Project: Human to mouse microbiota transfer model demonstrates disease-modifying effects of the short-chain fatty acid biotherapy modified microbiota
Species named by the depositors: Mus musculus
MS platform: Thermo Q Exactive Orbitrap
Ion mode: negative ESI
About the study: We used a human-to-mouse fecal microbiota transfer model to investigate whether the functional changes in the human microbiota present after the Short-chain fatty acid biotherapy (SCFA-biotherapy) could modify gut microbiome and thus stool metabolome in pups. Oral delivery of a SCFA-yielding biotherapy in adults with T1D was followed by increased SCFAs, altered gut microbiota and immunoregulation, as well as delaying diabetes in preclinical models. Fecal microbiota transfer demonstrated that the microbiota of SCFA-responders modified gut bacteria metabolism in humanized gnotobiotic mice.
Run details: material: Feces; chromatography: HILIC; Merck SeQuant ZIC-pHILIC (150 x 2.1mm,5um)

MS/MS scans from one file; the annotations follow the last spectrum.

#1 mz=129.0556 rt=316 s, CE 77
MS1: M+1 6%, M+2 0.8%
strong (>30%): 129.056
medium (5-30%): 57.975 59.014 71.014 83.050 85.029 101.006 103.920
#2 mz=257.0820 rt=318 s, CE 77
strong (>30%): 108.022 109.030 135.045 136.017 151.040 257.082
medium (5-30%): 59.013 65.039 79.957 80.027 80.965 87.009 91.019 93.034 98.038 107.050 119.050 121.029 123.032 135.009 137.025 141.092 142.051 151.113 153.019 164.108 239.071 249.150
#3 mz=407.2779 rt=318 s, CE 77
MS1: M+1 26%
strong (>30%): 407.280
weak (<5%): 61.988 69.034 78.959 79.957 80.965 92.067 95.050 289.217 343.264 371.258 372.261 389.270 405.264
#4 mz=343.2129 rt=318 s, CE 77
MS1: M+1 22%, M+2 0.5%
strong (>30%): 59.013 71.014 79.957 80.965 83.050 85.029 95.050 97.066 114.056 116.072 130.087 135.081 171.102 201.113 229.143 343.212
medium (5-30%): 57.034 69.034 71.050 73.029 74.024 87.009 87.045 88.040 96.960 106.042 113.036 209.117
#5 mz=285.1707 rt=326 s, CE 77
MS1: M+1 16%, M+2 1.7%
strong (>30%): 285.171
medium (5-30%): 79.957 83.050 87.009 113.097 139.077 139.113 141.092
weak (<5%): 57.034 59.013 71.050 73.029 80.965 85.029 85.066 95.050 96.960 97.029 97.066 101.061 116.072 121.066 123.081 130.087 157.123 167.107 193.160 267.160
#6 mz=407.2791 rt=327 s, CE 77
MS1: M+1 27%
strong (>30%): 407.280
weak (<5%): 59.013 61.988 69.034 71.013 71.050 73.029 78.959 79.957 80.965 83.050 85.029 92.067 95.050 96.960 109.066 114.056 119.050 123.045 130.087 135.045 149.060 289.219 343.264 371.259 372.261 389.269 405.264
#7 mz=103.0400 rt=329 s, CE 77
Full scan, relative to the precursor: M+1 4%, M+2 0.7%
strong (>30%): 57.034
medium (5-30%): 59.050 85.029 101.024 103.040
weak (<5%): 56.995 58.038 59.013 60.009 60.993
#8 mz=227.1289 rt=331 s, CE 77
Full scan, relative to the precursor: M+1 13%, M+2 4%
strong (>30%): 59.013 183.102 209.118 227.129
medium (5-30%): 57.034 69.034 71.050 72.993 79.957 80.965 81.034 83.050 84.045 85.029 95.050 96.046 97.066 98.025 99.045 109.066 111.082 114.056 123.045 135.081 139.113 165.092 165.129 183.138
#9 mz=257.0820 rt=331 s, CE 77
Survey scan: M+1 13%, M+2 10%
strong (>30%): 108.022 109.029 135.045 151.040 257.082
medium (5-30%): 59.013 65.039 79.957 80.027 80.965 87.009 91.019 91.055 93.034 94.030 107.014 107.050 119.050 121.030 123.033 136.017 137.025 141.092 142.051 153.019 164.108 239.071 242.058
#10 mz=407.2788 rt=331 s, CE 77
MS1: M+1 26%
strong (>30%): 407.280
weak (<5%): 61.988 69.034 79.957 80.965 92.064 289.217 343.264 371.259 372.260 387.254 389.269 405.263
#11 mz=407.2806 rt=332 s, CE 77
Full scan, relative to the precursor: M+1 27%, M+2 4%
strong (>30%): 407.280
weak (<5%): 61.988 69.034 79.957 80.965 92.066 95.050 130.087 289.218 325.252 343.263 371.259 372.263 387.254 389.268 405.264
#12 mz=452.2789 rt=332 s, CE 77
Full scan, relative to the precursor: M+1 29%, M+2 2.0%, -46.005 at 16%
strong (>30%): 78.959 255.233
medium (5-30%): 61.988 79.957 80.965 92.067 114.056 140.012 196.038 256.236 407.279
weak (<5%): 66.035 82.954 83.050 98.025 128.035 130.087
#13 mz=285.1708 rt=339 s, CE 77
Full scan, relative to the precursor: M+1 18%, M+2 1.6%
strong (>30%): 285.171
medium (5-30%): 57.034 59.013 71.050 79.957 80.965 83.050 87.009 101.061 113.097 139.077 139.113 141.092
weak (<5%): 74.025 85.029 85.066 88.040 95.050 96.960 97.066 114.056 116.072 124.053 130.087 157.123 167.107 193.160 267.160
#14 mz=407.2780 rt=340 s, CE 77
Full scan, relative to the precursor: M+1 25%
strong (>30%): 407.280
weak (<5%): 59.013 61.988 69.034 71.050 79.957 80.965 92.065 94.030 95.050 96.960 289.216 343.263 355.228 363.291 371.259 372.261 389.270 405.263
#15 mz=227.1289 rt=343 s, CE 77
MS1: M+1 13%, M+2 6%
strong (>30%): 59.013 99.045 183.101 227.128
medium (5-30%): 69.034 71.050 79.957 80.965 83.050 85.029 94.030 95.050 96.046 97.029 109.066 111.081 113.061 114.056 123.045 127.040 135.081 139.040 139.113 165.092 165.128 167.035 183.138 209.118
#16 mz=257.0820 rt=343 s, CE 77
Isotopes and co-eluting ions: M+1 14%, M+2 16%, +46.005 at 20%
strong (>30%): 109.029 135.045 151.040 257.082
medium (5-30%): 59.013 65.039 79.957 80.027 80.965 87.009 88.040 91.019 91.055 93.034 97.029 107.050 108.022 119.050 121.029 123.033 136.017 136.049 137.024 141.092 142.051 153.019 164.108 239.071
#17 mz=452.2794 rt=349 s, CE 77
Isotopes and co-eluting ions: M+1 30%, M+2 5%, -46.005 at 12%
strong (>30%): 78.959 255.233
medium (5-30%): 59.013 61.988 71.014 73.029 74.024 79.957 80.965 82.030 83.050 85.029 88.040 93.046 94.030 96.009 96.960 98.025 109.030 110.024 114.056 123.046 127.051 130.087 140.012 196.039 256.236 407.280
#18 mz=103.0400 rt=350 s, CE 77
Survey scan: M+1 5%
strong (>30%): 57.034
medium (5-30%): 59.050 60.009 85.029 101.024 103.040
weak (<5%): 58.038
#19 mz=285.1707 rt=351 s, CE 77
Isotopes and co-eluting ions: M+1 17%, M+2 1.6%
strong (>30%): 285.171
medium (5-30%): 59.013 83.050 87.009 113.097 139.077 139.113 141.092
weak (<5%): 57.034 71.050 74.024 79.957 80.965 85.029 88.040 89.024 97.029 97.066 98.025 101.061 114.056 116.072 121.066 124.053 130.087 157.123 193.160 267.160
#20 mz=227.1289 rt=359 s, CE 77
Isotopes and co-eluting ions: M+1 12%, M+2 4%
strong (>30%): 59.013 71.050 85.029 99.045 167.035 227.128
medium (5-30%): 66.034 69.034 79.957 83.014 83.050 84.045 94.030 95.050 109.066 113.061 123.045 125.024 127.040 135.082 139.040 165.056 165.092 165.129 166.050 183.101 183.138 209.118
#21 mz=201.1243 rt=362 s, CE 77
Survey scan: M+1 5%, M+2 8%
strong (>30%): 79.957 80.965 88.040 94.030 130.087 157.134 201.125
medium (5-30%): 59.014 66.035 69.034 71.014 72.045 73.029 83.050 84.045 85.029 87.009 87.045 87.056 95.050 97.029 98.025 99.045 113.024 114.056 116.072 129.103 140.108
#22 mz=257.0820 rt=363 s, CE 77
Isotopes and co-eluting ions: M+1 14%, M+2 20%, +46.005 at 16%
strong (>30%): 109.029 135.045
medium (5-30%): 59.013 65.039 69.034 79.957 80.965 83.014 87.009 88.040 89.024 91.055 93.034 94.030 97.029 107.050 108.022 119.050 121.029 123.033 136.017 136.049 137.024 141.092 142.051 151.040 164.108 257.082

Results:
1 (129.0556): The ion is C6H9O3-.
Assigned peaks: 59.014 C2H3O2-; 71.014 C3H3O2-; 83.050 C5H7O-; 85.029 C4H5O2-; 129.056 C6H9O3- precursor
2 (257.0820): Ion C15H13O4-, likely [M-H]- of C15H14O4; structure open.
Assigned peaks: 59.013 C2H3O2-; 65.039 C5H5-; 80.027 C5H4O-•; 87.009 C3H3O3-; 93.034 C6H5O-; 107.050 C7H7O-; 108.022 C6H4O2-•; 109.030 C6H5O2-; 119.050 C8H7O-; 121.029 C7H5O2-; 135.045 C8H7O2-; 136.017 C7H4O3-•; 137.025 C7H5O3-; 151.040 C8H7O3-; 153.019 C7H5O4-; 239.071 C15H11O3-; 257.082 C15H13O4- precursor
3 (407.2779): The ion is C24H39O5-. Likely class: Steroids and steroid derivatives.
Assigned peaks: 69.034 C4H5O-; 95.050 C6H7O-; 289.217 C19H29O2-; 343.264 C23H35O2-; 371.258 C24H35O3-; 389.270 C24H37O4-; 407.280 C24H39O5- precursor
4 (343.2129): The ion is C18H31O6-.
Assigned peaks: 57.034 C3H5O-; 59.013 C2H3O2-; 69.034 C4H5O-; 71.014 C3H3O2-; 71.050 C4H7O-; 73.029 C3H5O2-; 83.050 C5H7O-; 85.029 C4H5O2-; 87.009 C3H3O3-; 87.045 C4H7O2-; 95.050 C6H7O-; 97.066 C6H9O-; 106.042 C7H6O-•; 135.081 C9H11O-; 171.102 C9H15O3-; 201.113 C10H17O4-; 209.117 C12H17O3-; 229.143 C12H21O4-; 343.212 C18H31O6- precursor
5 (285.1707): Ion C15H25O5-, likely [M-H]- of C15H26O5; structure open.
Assigned peaks: 57.034 C3H5O-; 59.013 C2H3O2-; 71.050 C4H7O-; 73.029 C3H5O2-; 83.050 C5H7O-; 85.029 C4H5O2-; 85.066 C5H9O-; 87.009 C3H3O3-; 95.050 C6H7O-; 97.029 C5H5O2-; 97.066 C6H9O-; 101.061 C5H9O2-; 113.097 C7H13O-; 121.066 C8H9O-; 123.081 C8H11O-; 139.077 C8H11O2-; 139.113 C9H15O-; 141.092 C8H13O2-; 157.123 C9H17O2-; 167.107 C10H15O2-; 193.160 C13H21O-; 267.160 C15H23O4-; 285.171 C15H25O5- precursor
6 (407.2791): The ion is C24H39O5-. Likely class: Steroids and steroid derivatives.
Assigned peaks: 59.013 C2H3O2-; 69.034 C4H5O-; 71.013 C3H3O2-; 71.050 C4H7O-; 73.029 C3H5O2-; 83.050 C5H7O-; 85.029 C4H5O2-; 95.050 C6H7O-; 109.066 C7H9O-; 119.050 C8H7O-; 123.045 C7H7O2-; 135.045 C8H7O2-; 149.060 C9H9O2-; 343.264 C23H35O2-; 371.259 C24H35O3-; 389.269 C24H37O4-; 407.280 C24H39O5- precursor
7 (103.0400): The ion is C4H7O3-.
Assigned peaks: 57.034 C3H5O-; 59.050 C3H7O-; 85.029 C4H5O2-; 103.040 C4H7O3- precursor
8 (227.1289): Ion C12H19O4-, likely [M-H]- of C12H20O4; structure open.
Assigned peaks: 57.034 C3H5O-; 59.013 C2H3O2-; 69.034 C4H5O-; 71.050 C4H7O-; 72.993 C2HO3-; 81.034 C5H5O-; 83.050 C5H7O-; 85.029 C4H5O2-; 95.050 C6H7O-; 97.066 C6H9O-; 99.045 C5H7O2-; 109.066 C7H9O-; 111.082 C7H11O-; 123.045 C7H7O2-; 135.081 C9H11O-; 139.113 C9H15O-; 165.092 C10H13O2-; 165.129 C11H17O-; 183.102 C10H15O3-; 183.138 C11H19O2-; 209.118 C12H17O3-; 227.129 C12H19O4- precursor
9 (257.0820): Ion C15H13O4-, likely [M-H]- of C15H14O4; structure open.
Assigned peaks: 59.013 C2H3O2-; 65.039 C5H5-; 80.027 C5H4O-•; 87.009 C3H3O3-; 91.055 C7H7-; 93.034 C6H5O-; 107.050 C7H7O-; 108.022 C6H4O2-•; 109.029 C6H5O2-; 119.050 C8H7O-; 121.030 C7H5O2-; 135.045 C8H7O2-; 136.017 C7H4O3-•; 137.025 C7H5O3-; 151.040 C8H7O3-; 153.019 C7H5O4-; 239.071 C15H11O3-; 242.058 C14H10O4-•; 257.082 C15H13O4- precursor
10 (407.2788): The ion is C24H39O5-. Likely class: Steroids and steroid derivatives.
Assigned peaks: 69.034 C4H5O-; 92.064 C7H8-•; 289.217 C19H29O2-; 343.264 C23H35O2-; 371.259 C24H35O3-; 389.269 C24H37O4-; 407.280 C24H39O5- precursor
11 (407.2806): The ion is C24H39O5-. Likely class: Steroids and steroid derivatives.
Assigned peaks: 69.034 C4H5O-; 95.050 C6H7O-; 289.218 C19H29O2-; 325.252 C23H33O-; 343.263 C23H35O2-; 371.259 C24H35O3-; 389.268 C24H37O4-; 407.280 C24H39O5- precursor
12 (452.2789): [M-H]- of LPE 16:0, C21H44NO7P (rule-based lipid annotation).
Assigned peaks: 78.959 O3P-; 83.050 C5H7O-; 114.056 C5H8NO2-; 130.087 C6H12NO2-; 140.012 C2H7NO4P-; 196.038 C5H11NO5P-; 255.233 C16H31O2-
13 (285.1708): Ion C15H25O5-, likely [M-H]- of C15H26O5; structure open.
Assigned peaks: 57.034 C3H5O-; 59.013 C2H3O2-; 71.050 C4H7O-; 83.050 C5H7O-; 85.029 C4H5O2-; 85.066 C5H9O-; 87.009 C3H3O3-; 95.050 C6H7O-; 97.066 C6H9O-; 101.061 C5H9O2-; 113.097 C7H13O-; 124.053 C7H8O2-•; 139.077 C8H11O2-; 139.113 C9H15O-; 141.092 C8H13O2-; 157.123 C9H17O2-; 167.107 C10H15O2-; 193.160 C13H21O-; 267.160 C15H23O4-; 285.171 C15H25O5- precursor
14 (407.2780): The ion is C24H39O5-. Likely class: Steroids and steroid derivatives.
Assigned peaks: 59.013 C2H3O2-; 69.034 C4H5O-; 71.050 C4H7O-; 95.050 C6H7O-; 289.216 C19H29O2-; 343.263 C23H35O2-; 355.228 C23H31O3-; 363.291 C23H39O3-; 371.259 C24H35O3-; 389.270 C24H37O4-; 407.280 C24H39O5- precursor
15 (227.1289): Ion C12H19O4-, likely [M-H]- of C12H20O4; structure open.
Assigned peaks: 59.013 C2H3O2-; 69.034 C4H5O-; 71.050 C4H7O-; 83.050 C5H7O-; 85.029 C4H5O2-; 95.050 C6H7O-; 97.029 C5H5O2-; 99.045 C5H7O2-; 109.066 C7H9O-; 111.081 C7H11O-; 113.061 C6H9O2-; 123.045 C7H7O2-; 127.040 C6H7O3-; 135.081 C9H11O-; 139.040 C7H7O3-; 139.113 C9H15O-; 165.092 C10H13O2-; 165.128 C11H17O-; 183.138 C11H19O2-; 209.118 C12H17O3-; 227.128 C12H19O4- precursor
16 (257.0820): Ion C15H13O4-, likely [M-H]- of C15H14O4; structure open.
Assigned peaks: 59.013 C2H3O2-; 65.039 C5H5-; 87.009 C3H3O3-; 91.055 C7H7-; 93.034 C6H5O-; 97.029 C5H5O2-; 107.050 C7H7O-; 108.022 C6H4O2-•; 109.029 C6H5O2-; 119.050 C8H7O-; 121.029 C7H5O2-; 135.045 C8H7O2-; 136.017 C7H4O3-•; 137.024 C7H5O3-; 151.040 C8H7O3-; 153.019 C7H5O4-; 239.071 C15H11O3-; 257.082 C15H13O4- precursor
17 (452.2794): Level 3: LPE 16:0 | C21H44NO7P | [M-H]-. The spectrum gives chain length, not branching or attachment site.
Assigned peaks: 59.013 C2H3O2-; 71.014 C3H3O2-; 73.029 C3H5O2-; 74.024 C2H4NO2-; 78.959 O3P-; 82.030 C4H4NO-; 83.050 C5H7O-; 85.029 C4H5O2-; 88.040 C3H6NO2-; 94.030 C5H4NO-; 96.009 C4H2NO2-; 98.025 C4H4NO2-; 109.030 C6H5O2-; 110.024 C5H4NO2-; 114.056 C5H8NO2-; 123.046 C7H7O2-; 130.087 C6H12NO2-; 140.012 C2H7NO4P-; 255.233 C16H31O2-
18 (103.0400): The ion is C4H7O3-.
Assigned peaks: 57.034 C3H5O-; 59.050 C3H7O-; 85.029 C4H5O2-; 103.040 C4H7O3- precursor
19 (285.1707): Ion C15H25O5-, likely [M-H]- of C15H26O5; structure open.
Assigned peaks: 57.034 C3H5O-; 59.013 C2H3O2-; 71.050 C4H7O-; 83.050 C5H7O-; 85.029 C4H5O2-; 87.009 C3H3O3-; 89.024 C3H5O3-; 97.029 C5H5O2-; 97.066 C6H9O-; 101.061 C5H9O2-; 113.097 C7H13O-; 121.066 C8H9O-; 124.053 C7H8O2-•; 139.077 C8H11O2-; 139.113 C9H15O-; 141.092 C8H13O2-; 157.123 C9H17O2-; 193.160 C13H21O-; 267.160 C15H23O4-; 285.171 C15H25O5- precursor
20 (227.1289): Ion C12H19O4-, likely [M-H]- of C12H20O4; structure open.
Assigned peaks: 59.013 C2H3O2-; 69.034 C4H5O-; 71.050 C4H7O-; 83.014 C4H3O2-; 83.050 C5H7O-; 85.029 C4H5O2-; 95.050 C6H7O-; 99.045 C5H7O2-; 109.066 C7H9O-; 113.061 C6H9O2-; 123.045 C7H7O2-; 125.024 C6H5O3-; 127.040 C6H7O3-; 135.082 C9H11O-; 139.040 C7H7O3-; 165.056 C9H9O3-; 165.092 C10H13O2-; 165.129 C11H17O-; 183.138 C11H19O2-; 209.118 C12H17O3-; 227.128 C12H19O4- precursor
21 (201.1243): Ion C9H17N2O3-, likely [M-H]- of C9H18N2O3; structure open. Likely class: Carboxylic acids and derivatives.
Assigned peaks: 59.014 C2H3O2-; 66.035 C4H4N-; 69.034 C4H5O-; 71.014 C3H3O2-; 72.045 C3H6NO-; 73.029 C3H5O2-; 83.050 C5H7O-; 84.045 C4H6NO-; 85.029 C4H5O2-; 87.009 C3H3O3-; 87.045 C4H7O2-; 87.056 C3H7N2O-; 88.040 C3H6NO2-; 94.030 C5H4NO-; 95.050 C6H7O-; 97.029 C5H5O2-; 98.025 C4H4NO2-; 99.045 C5H7O2-; 113.024 C5H5O3-; 114.056 C5H8NO2-; 116.072 C5H10NO2-; 129.103 C6H13N2O-; 130.087 C6H12NO2-; 140.108 C8H14NO-; 157.134 C8H17N2O-; 201.125 C9H17N2O3- precursor
22 (257.0820): The ion is C15H13O4-.
Assigned peaks: 59.013 C2H3O2-; 65.039 C5H5-; 69.034 C4H5O-; 83.014 C4H3O2-; 87.009 C3H3O3-; 89.024 C3H5O3-; 91.055 C7H7-; 93.034 C6H5O-; 97.029 C5H5O2-; 107.050 C7H7O-; 108.022 C6H4O2-•; 109.029 C6H5O2-; 119.050 C8H7O-; 121.029 C7H5O2-; 135.045 C8H7O2-; 137.024 C7H5O3-; 151.040 C8H7O3-; 257.082 C15H13O4- precursor
